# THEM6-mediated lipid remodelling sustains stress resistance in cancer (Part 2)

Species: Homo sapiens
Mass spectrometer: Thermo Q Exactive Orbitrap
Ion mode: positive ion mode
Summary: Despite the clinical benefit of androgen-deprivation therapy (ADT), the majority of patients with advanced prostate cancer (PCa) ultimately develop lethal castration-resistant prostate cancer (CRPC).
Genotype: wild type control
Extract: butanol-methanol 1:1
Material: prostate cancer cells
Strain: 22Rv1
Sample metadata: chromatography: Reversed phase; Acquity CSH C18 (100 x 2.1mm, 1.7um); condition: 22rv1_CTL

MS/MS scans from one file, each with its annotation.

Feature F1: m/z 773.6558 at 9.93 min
strong (>30%): 184.074 [C5H15NO4P+]
medium (5-30%): 632.570
weak (<5%): 185.077
What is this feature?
[M+H]+ of SM 39:1;O2, C44H89N2O6P. Estimated probability 0.96.

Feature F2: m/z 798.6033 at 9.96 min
strong (>30%): 184.073 [C5H15NO4P+]
medium (5-30%): 657.582 [C43H77O4+]
Identity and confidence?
Composition C45H85NO8P+; not identified further. Class: Glycerophospholipids. Estimated probability 0.99.

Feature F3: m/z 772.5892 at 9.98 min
strong (>30%): 184.073 [C5H15NO4P+]
medium (5-30%): 631.567 [C41H75O4+]
weak (<5%): 86.096
What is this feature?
Composition C43H83NO8P+; not identified further. Class: Glycerophospholipids. Estimated probability 1.00.

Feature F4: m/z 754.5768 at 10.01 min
strong (>30%): 363.289 [C23H39O3+] 392.293 [C20H43NO4P+]
medium (5-30%): 81.070 [C6H9+] 93.070 [C7H9+] 107.086 [C8H11+] 121.101 [C9H13+] 135.117 [C10H15+] 205.195 [C15H25+] 271.242 [C20H31+] 294.315 [C20H40N+]
What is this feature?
Composition C43H81NO7P+; not identified further. Class: Glycerophospholipids. Estimated probability 1.00.

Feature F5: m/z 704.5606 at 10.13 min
strong (>30%): 313.274 [C19H37O3+]
medium (5-30%): 392.291
weak (<5%): 83.086 [C6H11+] 184.074 [C5H15NO4P+] 196.829 294.316 382.724 403.265 456.184 628.382
Annotation?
Composition C39H79NO7P+; not identified further. Class: Glycerophospholipids. Estimated probability 0.99.

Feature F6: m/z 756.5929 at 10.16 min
strong (>30%): 71.086 [C5H11+] 339.290 [C21H39O3+] 367.320 [C23H43O3+] 615.568
medium (5-30%): 57.070 [C4H9+] 85.101 [C6H13+] 100.060 121.834 390.275 [C20H41NO4P+] 418.306
Which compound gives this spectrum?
Likely formula C43H82NO7P ([M+H]+, ion C43H83NO7P+). Class: Glycerophospholipids. Estimated probability 0.96.

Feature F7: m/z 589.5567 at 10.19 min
strong (>30%): 69.070 [C5H9+] 81.070 [C6H9+] 83.086 [C6H11+] 307.300 [C21H39O+]
medium (5-30%): 55.055 [C4H7+] 67.055 [C5H7+] 69.034 [C4H5O+] 95.086 [C7H11+] 121.101 [C9H13+] 135.116 [C10H15+]
Annotation?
Ion formula probably C39H73O3+. Estimated probability 0.89.

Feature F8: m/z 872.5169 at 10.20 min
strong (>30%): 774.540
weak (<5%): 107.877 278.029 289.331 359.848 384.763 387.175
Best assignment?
No confident match or formula.

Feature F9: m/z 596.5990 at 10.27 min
strong (>30%): 596.598 [C38H78NO3+ (precursor)]
medium (5-30%): 311.295 [C20H39O2+] 312.326 [C20H42NO+]
weak (<5%): 89.965 107.086 [C8H11+] 110.918 366.282
What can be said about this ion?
Composition C38H78NO3+; not identified further. Estimated probability 0.96.

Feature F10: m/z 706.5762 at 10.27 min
strong (>30%): 71.086 [C5H11+] 85.101 [C6H13+] 565.556 [C37H73O3+]
medium (5-30%): 57.034 [C3H5O+] 57.070 [C4H9+] 184.074 [C5H15NO4P+] 185.082 [C9H13O4+] 240.039 375.850 418.204
Identity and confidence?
Composition C39H81NO7P+; not identified further. Class: Glycerophospholipids. Estimated probability 0.97.

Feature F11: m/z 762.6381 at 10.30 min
strong (>30%): 184.073 [C5H15NO4P+]
weak (<5%): 59.049 113.844 327.367 375.255 487.355
Annotation?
[M+H]+ of PC O-35:0, C43H88NO7P (rule-based lipid annotation). Sum composition; the individual chains are not resolved.

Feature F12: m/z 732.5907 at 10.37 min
strong (>30%): 57.070 [C4H9+] 71.086 [C5H11+] 85.101 [C6H13+] 184.073 [C5H15NO4P+] 591.574 [C39H75O3+]
medium (5-30%): 57.034 [C3H5O+] 89.060 133.086 486.572 575.240
Identity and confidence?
Composition C41H83NO7P+; not identified further. Class: Glycerophospholipids. Estimated probability 0.98.

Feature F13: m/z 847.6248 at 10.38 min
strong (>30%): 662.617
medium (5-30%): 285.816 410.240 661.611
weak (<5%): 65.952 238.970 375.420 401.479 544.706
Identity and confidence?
Composition C48H89NaO8P+; not identified further. Another ion of the same compound would help confirm this. Estimated probability 0.91.

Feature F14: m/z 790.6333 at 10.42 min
strong (>30%): 184.074 [C5H15NO4P+]
medium (5-30%): 185.077 186.079
Identity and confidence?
PC 36:0, C44H88NO8P, [M+H]+; phosphatidylcholine by its class-specific fragments. Sum composition; the individual chains are not resolved.

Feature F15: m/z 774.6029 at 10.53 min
strong (>30%): 184.074 [C5H15NO4P+] 633.582 [C41H77O4+]
weak (<5%): 81.070 95.086 [C7H11+] 207.161 231.112 293.281 323.869 344.957 355.666
Annotation?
Composition C43H85NO8P+; not identified further. Class: Glycerophospholipids. Estimated probability 0.96.

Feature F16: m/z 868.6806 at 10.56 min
strong (>30%): 184.074 [C5H15NO4P+]
weak (<5%): 207.999 868.678 [C50H95NO8P+ (precursor)]
What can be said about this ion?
[M+H]+ of PC 42:3, C50H94NO8P (rule-based lipid annotation).

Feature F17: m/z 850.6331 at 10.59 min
strong (>30%): 184.074 [C5H15NO4P+] 423.382 [C27H51O3+] 709.618
medium (5-30%): 80.074 98.984 [H4O4P+] 133.839 137.125 466.128 576.951
Which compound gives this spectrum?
Level 4: C49H89NO8P+.

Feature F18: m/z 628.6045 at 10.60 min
strong (>30%): 262.253 [C18H32N+]
medium (5-30%): 250.253 [C17H32N+] 264.269 [C18H34N+] 280.264 [C18H34NO+] 628.601 [C42H78NO2+ (precursor)]
Annotation?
Composition C42H78NO2+; not identified further. Estimated probability 1.00.

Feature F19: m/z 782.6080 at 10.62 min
strong (>30%): 391.322 [C25H43O3+]
medium (5-30%): 81.070 [C6H9+] 97.924 179.861 275.089 283.791 363.290 [C23H39O3+] 392.295
weak (<5%): 107.917
Best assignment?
Composition C45H85NO7P+; not identified further. Class: Glycerophospholipids. Estimated probability 0.99.

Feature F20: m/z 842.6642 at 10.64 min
strong (>30%): 184.074 [C5H15NO4P+]
weak (<5%): 505.220 625.492
Best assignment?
Level 3: PC 40:2 | C48H92NO8P | [M+H]+.
